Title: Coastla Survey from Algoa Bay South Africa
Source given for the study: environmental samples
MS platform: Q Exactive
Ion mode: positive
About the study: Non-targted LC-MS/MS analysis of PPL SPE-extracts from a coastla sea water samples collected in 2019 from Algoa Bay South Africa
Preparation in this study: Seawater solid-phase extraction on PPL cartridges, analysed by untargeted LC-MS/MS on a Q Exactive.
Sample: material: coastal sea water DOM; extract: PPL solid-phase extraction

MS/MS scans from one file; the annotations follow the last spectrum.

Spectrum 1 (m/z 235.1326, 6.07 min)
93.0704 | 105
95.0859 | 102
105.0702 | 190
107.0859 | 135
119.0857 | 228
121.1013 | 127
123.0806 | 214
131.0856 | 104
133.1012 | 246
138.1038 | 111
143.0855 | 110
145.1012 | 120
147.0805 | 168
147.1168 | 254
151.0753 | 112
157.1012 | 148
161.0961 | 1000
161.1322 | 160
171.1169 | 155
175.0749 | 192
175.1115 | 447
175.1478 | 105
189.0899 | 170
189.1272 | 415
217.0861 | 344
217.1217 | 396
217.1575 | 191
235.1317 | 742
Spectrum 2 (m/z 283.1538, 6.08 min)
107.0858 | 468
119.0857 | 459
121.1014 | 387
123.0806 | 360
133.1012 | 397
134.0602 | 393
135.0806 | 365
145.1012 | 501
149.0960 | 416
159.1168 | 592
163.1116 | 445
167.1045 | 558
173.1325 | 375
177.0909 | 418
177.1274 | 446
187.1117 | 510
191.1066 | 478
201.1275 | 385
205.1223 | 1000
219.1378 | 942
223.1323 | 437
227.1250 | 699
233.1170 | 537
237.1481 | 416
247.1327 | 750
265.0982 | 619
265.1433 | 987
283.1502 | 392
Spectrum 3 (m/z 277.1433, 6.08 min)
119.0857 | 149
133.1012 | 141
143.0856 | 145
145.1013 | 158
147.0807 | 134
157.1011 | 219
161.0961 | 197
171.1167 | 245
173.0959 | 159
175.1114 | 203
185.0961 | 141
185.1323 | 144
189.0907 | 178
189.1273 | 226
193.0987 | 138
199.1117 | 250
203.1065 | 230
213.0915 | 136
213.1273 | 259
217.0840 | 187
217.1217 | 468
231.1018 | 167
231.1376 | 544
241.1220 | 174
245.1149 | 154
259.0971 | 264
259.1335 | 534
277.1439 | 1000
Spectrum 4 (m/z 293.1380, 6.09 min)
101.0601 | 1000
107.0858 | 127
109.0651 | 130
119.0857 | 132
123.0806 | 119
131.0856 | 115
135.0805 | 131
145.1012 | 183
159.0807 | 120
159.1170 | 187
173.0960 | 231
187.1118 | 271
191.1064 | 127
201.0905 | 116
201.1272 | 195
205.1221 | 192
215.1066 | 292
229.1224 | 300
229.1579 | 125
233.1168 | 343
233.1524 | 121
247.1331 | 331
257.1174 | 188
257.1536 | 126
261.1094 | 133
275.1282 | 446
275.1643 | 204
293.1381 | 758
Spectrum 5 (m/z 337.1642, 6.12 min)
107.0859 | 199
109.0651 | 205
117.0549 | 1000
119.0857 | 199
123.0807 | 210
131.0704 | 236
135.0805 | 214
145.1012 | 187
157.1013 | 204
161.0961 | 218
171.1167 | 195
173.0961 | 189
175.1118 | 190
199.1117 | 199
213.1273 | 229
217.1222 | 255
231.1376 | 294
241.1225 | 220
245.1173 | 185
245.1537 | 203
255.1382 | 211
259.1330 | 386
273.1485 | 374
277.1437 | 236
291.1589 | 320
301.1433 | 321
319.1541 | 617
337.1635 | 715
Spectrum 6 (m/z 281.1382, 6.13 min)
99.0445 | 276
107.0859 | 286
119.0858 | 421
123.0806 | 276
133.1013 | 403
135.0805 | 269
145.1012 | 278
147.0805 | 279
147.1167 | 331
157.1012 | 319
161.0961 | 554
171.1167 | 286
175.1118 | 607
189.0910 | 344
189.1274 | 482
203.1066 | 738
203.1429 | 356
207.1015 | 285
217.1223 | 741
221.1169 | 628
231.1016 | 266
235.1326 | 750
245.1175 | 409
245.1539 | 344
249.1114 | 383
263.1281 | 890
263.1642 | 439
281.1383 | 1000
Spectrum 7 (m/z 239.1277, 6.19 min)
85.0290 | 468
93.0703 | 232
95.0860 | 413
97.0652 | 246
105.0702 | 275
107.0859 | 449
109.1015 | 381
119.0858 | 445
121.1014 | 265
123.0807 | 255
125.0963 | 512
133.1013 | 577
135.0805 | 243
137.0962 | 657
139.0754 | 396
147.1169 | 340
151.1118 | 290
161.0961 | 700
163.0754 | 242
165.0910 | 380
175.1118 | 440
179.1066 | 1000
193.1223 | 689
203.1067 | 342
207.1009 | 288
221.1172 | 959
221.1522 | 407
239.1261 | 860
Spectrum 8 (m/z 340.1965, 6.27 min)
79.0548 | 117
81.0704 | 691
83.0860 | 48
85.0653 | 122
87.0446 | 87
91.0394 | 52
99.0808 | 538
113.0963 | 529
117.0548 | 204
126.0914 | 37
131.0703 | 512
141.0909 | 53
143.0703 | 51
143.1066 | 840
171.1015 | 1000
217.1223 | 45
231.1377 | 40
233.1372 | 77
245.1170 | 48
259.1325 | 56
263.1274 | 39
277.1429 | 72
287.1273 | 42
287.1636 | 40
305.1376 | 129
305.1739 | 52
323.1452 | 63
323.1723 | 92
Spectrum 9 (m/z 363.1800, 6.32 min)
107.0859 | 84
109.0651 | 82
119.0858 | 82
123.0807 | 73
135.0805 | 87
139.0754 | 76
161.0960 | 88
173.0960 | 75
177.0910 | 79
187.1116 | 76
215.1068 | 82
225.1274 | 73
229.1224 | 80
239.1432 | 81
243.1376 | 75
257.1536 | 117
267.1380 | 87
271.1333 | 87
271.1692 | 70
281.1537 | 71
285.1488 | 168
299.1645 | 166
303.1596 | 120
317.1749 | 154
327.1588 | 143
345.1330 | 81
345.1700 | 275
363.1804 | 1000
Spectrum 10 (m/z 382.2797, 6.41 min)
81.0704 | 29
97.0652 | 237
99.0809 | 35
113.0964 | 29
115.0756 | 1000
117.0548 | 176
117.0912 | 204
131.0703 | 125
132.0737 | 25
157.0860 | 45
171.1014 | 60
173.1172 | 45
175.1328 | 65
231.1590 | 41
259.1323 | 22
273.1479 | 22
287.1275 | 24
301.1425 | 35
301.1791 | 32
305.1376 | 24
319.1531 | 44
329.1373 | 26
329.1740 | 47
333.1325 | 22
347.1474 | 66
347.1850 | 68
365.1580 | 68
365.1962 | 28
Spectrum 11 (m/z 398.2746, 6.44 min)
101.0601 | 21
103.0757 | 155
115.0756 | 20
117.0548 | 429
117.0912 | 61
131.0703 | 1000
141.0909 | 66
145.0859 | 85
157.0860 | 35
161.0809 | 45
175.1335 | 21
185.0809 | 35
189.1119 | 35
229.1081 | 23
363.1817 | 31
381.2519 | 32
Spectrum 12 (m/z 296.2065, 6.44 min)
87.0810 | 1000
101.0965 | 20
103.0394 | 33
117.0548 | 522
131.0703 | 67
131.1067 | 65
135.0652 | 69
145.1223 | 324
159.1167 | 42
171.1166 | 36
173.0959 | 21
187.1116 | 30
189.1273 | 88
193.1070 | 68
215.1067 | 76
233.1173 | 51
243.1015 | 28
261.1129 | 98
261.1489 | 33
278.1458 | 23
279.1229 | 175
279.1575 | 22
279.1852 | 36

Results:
1 (235.1326): Composition C14H19O3+; not identified further. Possibly an in-source product of 6.
Fragment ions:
235.1317 precursor
217.1217 C14H17O2+
189.1272 C13H17O+
175.1115 C12H15O+
175.0749 C11H11O2+
171.1169 C13H15+
161.1322 C12H17+
161.0961 C11H13O+
157.1012 C12H13+
151.0753 C9H11O2+
147.1168 C11H15+
147.0805 C10H11O+
145.1012 C11H13+
143.0855 C11H11+
131.0856 C10H11+
123.0806 C8H11O+
119.0857 C9H11+
107.0859 C8H11+
105.0702 C8H9+
95.0859 C7H11+
93.0704 C7H9+
2 (283.1538): Composition C15H23O5+; not identified further.
Fragment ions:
265.1433 C15H21O4+
247.1327 C15H19O3+
237.1481 C14H21O3+
233.1170 C14H17O3+
223.1323 C13H19O3+
219.1378 C14H19O2+
205.1223 C13H17O2+
201.1275 C14H17O+
191.1066 C12H15O2+
187.1117 C13H15O+
177.1274 C12H17O+
177.0909 C11H13O2+
173.1325 C13H17+
163.1116 C11H15O+
159.1168 C12H15+
149.0960 C10H13O+
145.1012 C11H13+
123.0806 C8H11O+
119.0857 C9H11+
107.0858 C8H11+
3 (277.1433): Composition C16H21O4+; not identified further. Co-elutes with 5, which gives this ion as a fragment: possibly formed in the source.
Fragment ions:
277.1439 precursor
259.1335 C16H19O3+
241.1220 C16H17O2+
231.1376 C15H19O2+
231.1018 C14H15O3+
217.1217 C14H17O2+
213.1273 C15H17O+
213.0915 C14H13O2+
203.1065 C13H15O2+
199.1117 C14H15O+
189.1273 C13H17O+
189.0907 C12H13O2+
185.1323 C14H17+
185.0961 C13H13O+
175.1114 C12H15O+
173.0959 C12H13O+
171.1167 C13H15+
161.0961 C11H13O+
157.1011 C12H13+
147.0807 C10H11O+
145.1013 C11H13+
143.0856 C11H11+
119.0857 C9H11+
4 (293.1380): Composition C16H21O5+; not identified further.
Fragment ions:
293.1381 precursor
275.1282 C16H19O4+
257.1174 C16H17O3+
247.1331 C15H19O3+
233.1168 C14H17O3+
229.1224 C15H17O2+
215.1066 C14H15O2+
205.1221 C13H17O2+
201.1272 C14H17O+
201.0905 C13H13O2+
191.1064 C12H15O2+
187.1118 C13H15O+
173.0960 C12H13O+
159.1170 C12H15+
159.0807 C11H11O+
145.1012 C11H13+
131.0856 C10H11+
123.0806 C8H11O+
119.0857 C9H11+
109.0651 C7H9O+
107.0858 C8H11+
101.0601 C5H9O2+
5 (337.1642): Ion C18H25O6+, likely [M+H]+ of C18H24O6; structure open.
Fragment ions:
337.1635 precursor
319.1541 C18H23O5+
301.1433 C18H21O4+
291.1589 C17H23O4+
277.1437 C16H21O4+
273.1485 C17H21O3+
259.1330 C16H19O3+
255.1382 C17H19O2+
245.1537 C16H21O2+
245.1173 C15H17O3+
241.1225 C16H17O2+
231.1376 C15H19O2+
217.1222 C14H17O2+
213.1273 C15H17O+
199.1117 C14H15O+
175.1118 C12H15O+
173.0961 C12H13O+
171.1167 C13H15+
161.0961 C11H13O+
157.1013 C12H13+
145.1012 C11H13+
131.0704 C6H11O3+
123.0807 C8H11O+
119.0857 C9H11+
117.0549 C5H9O3+
109.0651 C7H9O+
107.0859 C8H11+
6 (281.1382): Ion C15H21O5+, likely [M+H]+ of C15H20O5; structure open.
Fragment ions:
281.1383 precursor
263.1281 C15H19O4+
249.1114 C14H17O4+
245.1175 C15H17O3+
235.1326 C14H19O3+
231.1016 C14H15O3+
221.1169 C13H17O3+
217.1223 C14H17O2+
207.1015 C12H15O3+
203.1429 C14H19O+
203.1066 C13H15O2+
189.1274 C13H17O+
189.0910 C12H13O2+
175.1118 C12H15O+
171.1167 C13H15+
161.0961 C11H13O+
157.1012 C12H13+
147.1167 C11H15+
147.0805 C10H11O+
145.1012 C11H13+
123.0806 C8H11O+
119.0858 C9H11+
107.0859 C8H11+
99.0445 C5H7O2+
7 (239.1277): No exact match. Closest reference: artemisinin, CC1CCC2C(C)C(=O)OC3OC4(C)CCC1C32OO4 ([M+H-H2O]+ 265.1434), shifted by -26.0157 (-C2H2). That gives C13H19O4+. The formula is firmer than the structure.
Fragment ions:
239.1261 precursor
221.1172 C13H17O3+
207.1009 C12H15O3+
203.1067 C13H15O2+
193.1223 C12H17O2+
179.1066 C11H15O2+
175.1118 C12H15O+
165.0910 C10H13O2+
163.0754 C10H11O2+
161.0961 C11H13O+
151.1118 C10H15O+
147.1169 C11H15+
139.0754 C8H11O2+
137.0962 C9H13O+
123.0807 C8H11O+
119.0858 C9H11+
107.0859 C8H11+
105.0702 C8H9+
97.0652 C6H9O+
95.0860 C7H11+
93.0703 C7H9+
8 (340.1965): Ion C14H30NO8+, likely [M+NH4]+ of C14H26O8; structure open.
Fragment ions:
171.1015 C9H15O3+
143.1066 C8H15O2+
143.0703 C7H11O3+
141.0909 C8H13O2+
131.0703 C6H11O3+
117.0548 C5H9O3+
113.0963 C7H13O+
99.0808 C6H11O+
91.0394 C3H7O3+
87.0446 C4H7O2+
85.0653 C5H9O+
83.0860 C6H11+
81.0704 C6H9+
79.0548 C6H7+
9 (363.1800): Ion C20H27O6+, likely [M+H]+ of C20H26O6; structure open.
Fragment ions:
363.1804 precursor
345.1700 C20H25O5+
327.1588 C20H23O4+
317.1749 C19H25O4+
303.1596 C18H23O4+
299.1645 C19H23O3+
285.1488 C18H21O3+
281.1537 C19H21O2+
271.1692 C18H23O2+
271.1333 C17H19O3+
267.1380 C18H19O2+
257.1536 C17H21O2+
243.1376 C16H19O2+
239.1432 C17H19O+
229.1224 C15H17O2+
225.1274 C16H17O+
215.1068 C14H15O2+
187.1116 C13H15O+
177.0910 C11H13O2+
173.0960 C12H13O+
161.0960 C11H13O+
139.0754 C8H11O2+
123.0807 C8H11O+
119.0858 C9H11+
109.0651 C7H9O+
107.0859 C8H11+
10 (382.2797): Ion C18H40NO7+, likely [M+NH4]+ of C18H36O7; structure open.
Fragment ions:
175.1328 C9H19O3+
173.1172 C9H17O3+
171.1014 C9H15O3+
157.0860 C8H13O3+
131.0703 C6H11O3+
117.0912 C6H13O2+
117.0548 C5H9O3+
115.0756 C6H11O2+
97.0652 C6H9O+
Possible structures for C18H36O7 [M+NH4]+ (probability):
CC(O)COC(C)COC(C)COC(C)COC(C)COCC1CO1 (in silico): 7%
CC(O)COC(C)COCC(C)OCC(C)OCC1COC(C)(C)O1: 4%
CC(=O)COCC(C)OCC(C)OCC(C)OCC(C)OCC(C)O (in silico): 3%
something else: 86%
11 (398.2746): Ion C18H40NO8+, likely [M+NH4]+ of C18H36O8; structure open.
Fragment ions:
161.0809 C7H13O4+
145.0859 C7H13O3+
141.0909 C8H13O2+
131.0703 C6H11O3+
117.0912 C6H13O2+
117.0548 C5H9O3+
103.0757 C5H11O2+
12 (296.2065): Ion C13H30NO6+, likely [M+NH4]+ of C13H26O6; structure open.
Fragment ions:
193.1070 C8H17O5+
159.1167 C12H15+
145.1223 C8H17O2+
131.1067 C7H15O2+
131.0703 C6H11O3+
117.0548 C5H9O3+
87.0810 C5H11O+
